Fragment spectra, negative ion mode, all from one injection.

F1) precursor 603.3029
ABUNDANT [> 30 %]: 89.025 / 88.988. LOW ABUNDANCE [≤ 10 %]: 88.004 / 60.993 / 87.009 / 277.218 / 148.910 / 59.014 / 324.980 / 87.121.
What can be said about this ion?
Unassigned. Collision energy 27.5.

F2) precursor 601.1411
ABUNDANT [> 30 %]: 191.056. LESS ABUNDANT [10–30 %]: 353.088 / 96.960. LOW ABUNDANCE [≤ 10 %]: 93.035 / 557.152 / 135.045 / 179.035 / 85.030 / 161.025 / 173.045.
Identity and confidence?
Ion C25H29O17-, likely [M-H]- of C25H30O17; structure open. Collision energy 27.5.
Fragment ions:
- m/z 85.030 C4H5O2-
- m/z 93.035 C6H5O-
- m/z 135.045 C8H7O2-
- m/z 161.025 C9H5O3-
- m/z 173.045 C7H9O5-
- m/z 179.035 C9H7O4-
- m/z 191.056 C7H11O6-
- m/z 353.088 C16H17O9-
- m/z 557.152 C24H29O15- (CO2 lost)

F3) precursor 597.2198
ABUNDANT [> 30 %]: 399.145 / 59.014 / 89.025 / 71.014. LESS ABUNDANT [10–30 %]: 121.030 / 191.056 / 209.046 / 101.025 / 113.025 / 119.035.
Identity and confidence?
Ion C28H37O14-, likely [M-H]- of C28H38O14; structure open. Collision energy 27.5.
Possible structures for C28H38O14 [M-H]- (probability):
- COc1cc(C2OCC(C(OC3OC(CO)C(O)C(O)C3O)c3cc(OC)c(O)c(OC)c3)C2CO)cc(OC)c1O (in silico), p=0.09
- COc1cc(C(O)C2COC(c3cc(OC)c(O)c(OC)c3)C2COC2OC(CO)C(O)C(O)C2O)cc(OC)c1O (in silico), p=0.06
- ligraminol B, COc1cc(C2OC(c3cc(OC)c(O)c(OC)c3)C(COC3OC(CO)C(O)C(O)C3O)C2CO)cc(OC)c1O, p=0.04
- none of these, p=0.81
Fragment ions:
- m/z 59.014 C2H3O2-
- m/z 71.014 C3H3O2-
- m/z 89.025 C3H5O3-
- m/z 101.025 C4H5O3-
- m/z 113.025 C5H5O3-
- m/z 119.035 C4H7O4-
- m/z 121.030 C7H5O2-
- m/z 191.056 C7H11O6-
- m/z 209.046 C10H9O5-
- m/z 399.145 C22H23O7-

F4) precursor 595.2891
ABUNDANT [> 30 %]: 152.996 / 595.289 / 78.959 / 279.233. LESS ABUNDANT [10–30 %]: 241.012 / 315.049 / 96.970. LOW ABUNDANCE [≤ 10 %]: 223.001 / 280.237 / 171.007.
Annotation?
Fragments are those of a lysophosphatidylinositol. Mass fits LPI 18:2, C27H49O12P, as [M-H]-. Double-bond position and branching are not determined. Collision energy 27.5.
Fragment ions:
- m/z 78.959 O3P-
- m/z 96.970 H2O4P-
- m/z 152.996 C3H6O5P-
- m/z 223.001 C6H8O7P-
- m/z 241.012 C6H10O8P-
- m/z 279.233 C18H31O2-
- m/z 315.049 C9H16O10P-
- m/z 595.289 C27H48O12P- precursor

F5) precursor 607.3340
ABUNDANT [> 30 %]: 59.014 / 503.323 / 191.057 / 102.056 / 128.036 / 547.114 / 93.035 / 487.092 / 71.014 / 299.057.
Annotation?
Ion formula C29H51O13-; adduct and structure open. Collision energy 27.5.
Fragment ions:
- m/z 59.014 C2H3O2-
- m/z 71.014 C3H3O2-
- m/z 93.035 C6H5O-
- m/z 191.057 C7H11O6-
- m/z 299.057 C16H11O6-
- m/z 503.323 C26H47O9-

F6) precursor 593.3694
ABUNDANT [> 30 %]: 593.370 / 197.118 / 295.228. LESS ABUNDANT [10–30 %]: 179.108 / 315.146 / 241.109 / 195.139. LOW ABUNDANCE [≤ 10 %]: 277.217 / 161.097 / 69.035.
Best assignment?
Ion formula C33H53O9-; adduct and structure open. Collision energy 27.5.
Fragment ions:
- m/z 69.035 C4H5O-
- m/z 161.097 C11H13O-
- m/z 179.108 C11H15O2-
- m/z 195.139 C12H19O2-
- m/z 197.118 C11H17O3-
- m/z 241.109 C12H17O5-
- m/z 277.217 C18H29O2-
- m/z 295.228 C18H31O3-
- m/z 315.146 C15H23O7-
- m/z 593.370 C33H53O9- precursor

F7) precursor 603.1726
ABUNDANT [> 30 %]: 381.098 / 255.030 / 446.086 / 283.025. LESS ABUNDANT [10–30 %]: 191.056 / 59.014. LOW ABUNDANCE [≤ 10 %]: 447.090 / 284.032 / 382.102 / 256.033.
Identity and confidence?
Ion formula C29H31O14-; adduct and structure open. Likely class: Flavonoids. Collision energy 27.5.
Fragment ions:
- m/z 59.014 C2H3O2-
- m/z 191.056 C7H11O6-
- m/z 381.098 C21H17O7-
- m/z 446.086 C21H18O11-•

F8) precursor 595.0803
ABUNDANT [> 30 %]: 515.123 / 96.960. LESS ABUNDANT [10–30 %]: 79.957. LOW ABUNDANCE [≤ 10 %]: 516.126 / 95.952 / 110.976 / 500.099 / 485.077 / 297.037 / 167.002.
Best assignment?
No confident match or formula. Collision energy 27.5.

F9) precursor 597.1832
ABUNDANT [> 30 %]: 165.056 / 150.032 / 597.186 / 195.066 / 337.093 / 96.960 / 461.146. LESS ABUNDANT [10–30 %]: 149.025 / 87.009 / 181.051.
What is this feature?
Ion C27H33O15-, likely [M-H]- of C27H34O15; structure open. Collision energy 27.5.
Fragment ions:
- m/z 87.009 C3H3O3-
- m/z 149.025 C8H5O3-
- m/z 150.032 C8H6O3-•
- m/z 165.056 C9H9O3-
- m/z 181.051 C9H9O4-
- m/z 195.066 C10H11O4-
- m/z 337.093 C16H17O8-
- m/z 461.146 C23H25O10-
- m/z 597.186 C27H33O15- precursor

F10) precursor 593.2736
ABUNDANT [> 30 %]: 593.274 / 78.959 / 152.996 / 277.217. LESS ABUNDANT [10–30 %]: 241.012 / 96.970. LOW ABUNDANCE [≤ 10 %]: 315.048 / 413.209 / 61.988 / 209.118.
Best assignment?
Level 3: LPI 18:3 | C27H47O12P | [M-H]-. Collision energy 27.5.
Fragment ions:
- m/z 78.959 O3P-
- m/z 96.970 H2O4P-
- m/z 152.996 C3H6O5P-
- m/z 209.118 C12H17O3-
- m/z 241.012 C6H10O8P-
- m/z 277.217 C18H29O2-
- m/z 315.048 C9H16O10P-
- m/z 593.274 C27H46O12P- precursor

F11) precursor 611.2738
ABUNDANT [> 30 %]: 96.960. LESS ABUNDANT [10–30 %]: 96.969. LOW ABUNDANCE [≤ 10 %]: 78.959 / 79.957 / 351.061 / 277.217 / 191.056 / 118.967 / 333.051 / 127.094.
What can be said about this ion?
No annotation. Collision energy 27.5.

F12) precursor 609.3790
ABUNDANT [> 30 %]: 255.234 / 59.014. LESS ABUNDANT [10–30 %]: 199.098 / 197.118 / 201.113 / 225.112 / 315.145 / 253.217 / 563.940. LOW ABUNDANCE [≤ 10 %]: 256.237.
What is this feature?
Unknown. Collision energy 27.5.

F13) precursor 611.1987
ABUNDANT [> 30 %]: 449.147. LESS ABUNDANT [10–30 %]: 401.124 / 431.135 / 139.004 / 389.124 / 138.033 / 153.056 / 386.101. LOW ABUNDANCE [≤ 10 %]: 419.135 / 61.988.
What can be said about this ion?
Ion C28H35O15-, likely [M-H]- of C28H36O15; structure open. Likely class: Lignan glycosides. Collision energy 27.5.
Fragment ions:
- m/z 138.033 C7H6O3-•
- m/z 153.056 C8H9O3-
- m/z 386.101 C20H18O8-•
- m/z 389.124 C20H21O8-
- m/z 401.124 C21H21O8-
- m/z 419.135 C21H23O9-
- m/z 431.135 C22H23O9-
- m/z 449.147 C22H25O10-

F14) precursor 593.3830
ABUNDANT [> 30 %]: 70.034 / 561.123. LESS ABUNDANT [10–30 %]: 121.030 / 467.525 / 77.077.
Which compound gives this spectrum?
No annotation. Collision energy 27.5.

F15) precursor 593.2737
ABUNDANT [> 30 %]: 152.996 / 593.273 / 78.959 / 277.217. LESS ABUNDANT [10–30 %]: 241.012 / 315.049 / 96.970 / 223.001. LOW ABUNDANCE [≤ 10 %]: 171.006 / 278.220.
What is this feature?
LPI 18:3, C27H47O12P, [M-H]-; lysophosphatidylinositol by its class-specific fragments. Collision energy 27.5.
Fragment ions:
- m/z 78.959 O3P-
- m/z 96.970 H2O4P-
- m/z 152.996 C3H6O5P-
- m/z 223.001 C6H8O7P-
- m/z 241.012 C6H10O8P-
- m/z 277.217 C18H29O2-
- m/z 315.049 C9H16O10P-
- m/z 593.273 C27H46O12P- precursor

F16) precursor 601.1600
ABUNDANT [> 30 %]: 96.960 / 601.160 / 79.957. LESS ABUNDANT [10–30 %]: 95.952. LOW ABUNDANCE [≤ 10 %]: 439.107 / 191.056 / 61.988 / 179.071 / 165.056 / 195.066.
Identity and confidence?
Ion C26H33O14S-, likely [M-H]- of C26H34O14S; structure open. Collision energy 27.5.
Possible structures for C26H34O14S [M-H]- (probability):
- COc1cc(C2OCC(Cc3ccc(OC4OC(CO)C(O)C(O)C4O)c(OC)c3)C2COS(=O)(=O)O)ccc1O (in silico), p=0.10
- COc1cc(C2Oc3c(OC)cc(CCCOS(=O)(=O)O)cc3C2CO)ccc1OC1OC(CO)C(O)C(O)C1O (in silico), p=0.04
- none of these, p=0.86
Fragment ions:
- m/z 96.960 HO4S-
- m/z 191.056 C7H11O6-
- m/z 439.107 C20H23O9S-
- m/z 601.160 C26H33O14S- precursor

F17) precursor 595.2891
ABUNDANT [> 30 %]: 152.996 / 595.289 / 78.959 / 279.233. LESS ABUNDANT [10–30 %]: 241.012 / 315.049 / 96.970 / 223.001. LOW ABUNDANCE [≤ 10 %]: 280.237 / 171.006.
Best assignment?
[M-H]- of LPI 18:2, C27H49O12P (rule-based lipid annotation). Collision energy 27.5.
Fragment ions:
- m/z 78.959 O3P-
- m/z 96.970 H2O4P-
- m/z 152.996 C3H6O5P-
- m/z 223.001 C6H8O7P-
- m/z 241.012 C6H10O8P-
- m/z 279.233 C18H31O2-
- m/z 315.049 C9H16O10P-
- m/z 595.289 C27H48O12P- precursor

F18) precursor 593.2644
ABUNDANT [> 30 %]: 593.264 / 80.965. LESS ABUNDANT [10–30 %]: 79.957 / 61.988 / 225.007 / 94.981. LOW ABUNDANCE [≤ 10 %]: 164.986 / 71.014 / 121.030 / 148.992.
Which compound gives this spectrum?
Ion formula C27H45O12S-; adduct and structure open. Collision energy 27.5.
Fragment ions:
- m/z 71.014 C3H3O2-
- m/z 80.965 HO3S-
- m/z 94.981 CH3O3S-
- m/z 121.030 C7H5O2-
- m/z 148.992 C4H5O4S-
- m/z 164.986 C4H5O5S-
- m/z 225.007 C6H9O7S-
- m/z 593.264 C27H45O12S- precursor

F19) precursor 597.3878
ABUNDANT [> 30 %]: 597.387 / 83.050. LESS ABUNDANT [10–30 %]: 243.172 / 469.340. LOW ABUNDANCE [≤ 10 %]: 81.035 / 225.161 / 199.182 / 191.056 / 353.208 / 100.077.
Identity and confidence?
Ion formula C30H53N4O8-; adduct and structure open. Likely class: Fatty Acyls. Collision energy 27.5.
Fragment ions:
- m/z 81.035 C5H5O-
- m/z 83.050 C5H7O-
- m/z 100.077 C5H10NO-
- m/z 191.056 C7H11O6-
- m/z 199.182 C11H23N2O-
- m/z 225.161 C12H21N2O2-
- m/z 243.172 C12H23N2O3-
- m/z 353.208 C18H29N2O5-
- m/z 469.340 C24H45N4O5-
- m/z 597.387 C30H53N4O8- precursor

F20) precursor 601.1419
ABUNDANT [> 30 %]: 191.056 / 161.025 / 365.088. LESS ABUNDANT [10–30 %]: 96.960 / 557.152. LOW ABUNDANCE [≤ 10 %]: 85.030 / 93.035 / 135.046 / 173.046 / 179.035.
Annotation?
Ion C25H29O17-, likely [M-H]- of C25H30O17; structure open. Collision energy 27.5.
Fragment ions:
- m/z 85.030 C4H5O2-
- m/z 93.035 C6H5O-
- m/z 135.046 C8H7O2-
- m/z 161.025 C9H5O3-
- m/z 173.046 C7H9O5-
- m/z 179.035 C9H7O4-
- m/z 191.056 C7H11O6-
- m/z 365.088 C17H17O9-
- m/z 557.152 C24H29O15- (CO2 lost)

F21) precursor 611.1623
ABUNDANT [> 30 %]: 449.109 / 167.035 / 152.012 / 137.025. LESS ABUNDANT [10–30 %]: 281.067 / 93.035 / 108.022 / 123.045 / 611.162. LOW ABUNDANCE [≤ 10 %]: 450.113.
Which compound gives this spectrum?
Ion C27H31O16-, likely [M-H]- of C27H32O16; structure open. Likely class: Tannins. Collision energy 27.5.
Fragment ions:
- m/z 93.035 C6H5O-
- m/z 108.022 C6H4O2-•
- m/z 123.045 C7H7O2-
- m/z 137.025 C7H5O3-
- m/z 152.012 C7H4O4-•
- m/z 167.035 C8H7O4-
- m/z 281.067 C13H13O7-
- m/z 449.109 C21H21O11-
- m/z 611.162 C27H31O16- precursor

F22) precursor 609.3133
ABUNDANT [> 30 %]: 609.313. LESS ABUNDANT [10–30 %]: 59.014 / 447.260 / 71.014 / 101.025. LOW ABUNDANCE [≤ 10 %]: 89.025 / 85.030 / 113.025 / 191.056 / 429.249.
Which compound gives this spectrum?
Ion C28H49O14-, likely [M-H]- of C28H50O14; structure open. Collision energy 27.5.
Fragment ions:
- m/z 59.014 C2H3O2-
- m/z 71.014 C3H3O2-
- m/z 85.030 C4H5O2-
- m/z 89.025 C3H5O3-
- m/z 101.025 C4H5O3-
- m/z 113.025 C5H5O3-
- m/z 191.056 C7H11O6-
- m/z 447.260 C22H39O9-
- m/z 609.313 C28H49O14- precursor

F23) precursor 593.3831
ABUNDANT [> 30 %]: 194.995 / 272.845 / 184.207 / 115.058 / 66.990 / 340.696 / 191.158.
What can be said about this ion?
Unassigned. Collision energy 27.5.

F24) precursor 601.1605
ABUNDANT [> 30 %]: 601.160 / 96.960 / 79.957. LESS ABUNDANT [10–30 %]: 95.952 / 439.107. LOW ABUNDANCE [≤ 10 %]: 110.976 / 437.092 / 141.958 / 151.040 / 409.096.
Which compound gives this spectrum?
Ion C26H33O14S-, likely [M-H]- of C26H34O14S; structure open. Collision energy 27.5.
Possible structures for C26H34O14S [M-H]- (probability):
- COc1cc(C2OCC(Cc3ccc(OC4OC(CO)C(O)C(O)C4O)c(OC)c3)C2COS(=O)(=O)O)ccc1O (in silico), p=0.10
- COc1cc(C2Oc3c(OC)cc(CCCOS(=O)(=O)O)cc3C2CO)ccc1OC1OC(CO)C(O)C(O)C1O (in silico), p=0.04
- none of these, p=0.86
Fragment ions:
- m/z 96.960 HO4S-
- m/z 110.976 CH3O4S-
- m/z 439.107 C20H23O9S-
- m/z 601.160 C26H33O14S- precursor

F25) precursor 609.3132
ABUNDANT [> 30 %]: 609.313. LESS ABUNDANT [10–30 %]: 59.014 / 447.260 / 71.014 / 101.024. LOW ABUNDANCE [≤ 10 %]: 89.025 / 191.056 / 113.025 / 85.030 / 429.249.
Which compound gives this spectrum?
Ion C28H49O14-, likely [M-H]- of C28H50O14; structure open. Collision energy 27.5.
Fragment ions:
- m/z 59.014 C2H3O2-
- m/z 71.014 C3H3O2-
- m/z 85.030 C4H5O2-
- m/z 89.025 C3H5O3-
- m/z 101.024 C4H5O3-
- m/z 113.025 C5H5O3-
- m/z 191.056 C7H11O6-
- m/z 429.249 C22H37O8-
- m/z 447.260 C22H39O9-
- m/z 609.313 C28H49O14- precursor

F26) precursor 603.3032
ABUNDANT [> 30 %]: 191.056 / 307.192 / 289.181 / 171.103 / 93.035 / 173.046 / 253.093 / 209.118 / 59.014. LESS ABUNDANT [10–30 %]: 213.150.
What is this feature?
Ion formula probably C29H47O13-. Collision energy 27.5.
Fragment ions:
- m/z 59.014 C2H3O2-
- m/z 93.035 C6H5O-
- m/z 171.103 C9H15O3-
- m/z 173.046 C7H9O5-
- m/z 191.056 C7H11O6-
- m/z 209.118 C12H17O3-
- m/z 213.150 C12H21O3-
- m/z 253.093 C9H17O8-
- m/z 289.181 C18H25O3-
- m/z 307.192 C18H27O4-

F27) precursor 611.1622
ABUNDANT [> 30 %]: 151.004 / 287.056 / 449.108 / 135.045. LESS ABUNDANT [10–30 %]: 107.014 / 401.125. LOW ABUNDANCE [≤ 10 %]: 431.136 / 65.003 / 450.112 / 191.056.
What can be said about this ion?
Ion C27H31O16-, likely [M-H]- of C27H32O16; structure open. Likely class: Flavonoids. Collision energy 27.5.
Possible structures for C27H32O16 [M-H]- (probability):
- eriodictoyl-7-O-sophoroside, O=C1CC(c2ccc(O)c(O)c2)Oc2cc(OC3OC(CO)C(O)C(O)C3OC3OC(CO)C(O)C(O)C3O)cc(O)c21, p=0.05
- O=C1CC(c2ccc(O)c(OC3OC(CO)C(O)C(O)C3O)c2)Oc2cc(OC3OC(CO)C(O)C(O)C3O)cc(O)c21 (in silico), p=0.05
- O=C1CC(c2ccc(OC3OC(CO)C(O)C(O)C3O)c(O)c2)Oc2cc(OC3OC(CO)C(O)C(O)C3O)cc(O)c21, p=0.04
- none of these, p=0.86
Fragment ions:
- m/z 65.003 C4HO-
- m/z 135.045 C8H7O2-
- m/z 191.056 C7H11O6-
- m/z 287.056 C15H11O6-
- m/z 401.125 C21H21O8-
- m/z 431.136 C22H23O9-

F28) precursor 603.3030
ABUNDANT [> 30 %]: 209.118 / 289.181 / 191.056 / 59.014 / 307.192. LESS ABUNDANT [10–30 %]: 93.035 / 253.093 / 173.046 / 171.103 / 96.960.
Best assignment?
Ion formula C29H47O13-; adduct and structure open. Collision energy 27.5.
Fragment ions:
- m/z 59.014 C2H3O2-
- m/z 93.035 C6H5O-
- m/z 171.103 C9H15O3-
- m/z 173.046 C7H9O5-
- m/z 191.056 C7H11O6-
- m/z 209.118 C12H17O3-
- m/z 253.093 C9H17O8-
- m/z 289.181 C18H25O3-
- m/z 307.192 C18H27O4-

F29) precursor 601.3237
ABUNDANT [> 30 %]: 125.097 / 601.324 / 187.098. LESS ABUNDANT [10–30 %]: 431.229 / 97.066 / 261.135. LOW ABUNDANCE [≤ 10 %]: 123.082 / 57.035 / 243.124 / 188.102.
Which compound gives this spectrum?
Ion formula C30H49O12-; adduct and structure open. Likely class: Glycerolipids. Collision energy 27.5.
Fragment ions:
- m/z 97.066 C6H9O-
- m/z 123.082 C8H11O-
- m/z 125.097 C8H13O-
- m/z 187.098 C9H15O4-
- m/z 261.135 C12H21O6-
- m/z 431.229 C21H35O9-
- m/z 601.324 C30H49O12- precursor

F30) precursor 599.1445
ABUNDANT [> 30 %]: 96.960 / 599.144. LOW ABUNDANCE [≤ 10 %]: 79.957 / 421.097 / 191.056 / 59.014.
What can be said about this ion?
Ion C26H31O14S-, likely [M-H]- of C26H32O14S; structure open. Collision energy 27.5.
Fragment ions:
- m/z 96.960 HO4S-
- m/z 421.097 C20H21O8S-
- m/z 599.144 C26H31O14S- precursor

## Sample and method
Organism listed for the study: Juncus setchuensis
Acquired on: Q Exactive
Data set: Reference metabolome of Juncus setchuensis, several tissues, redundant spectra removed
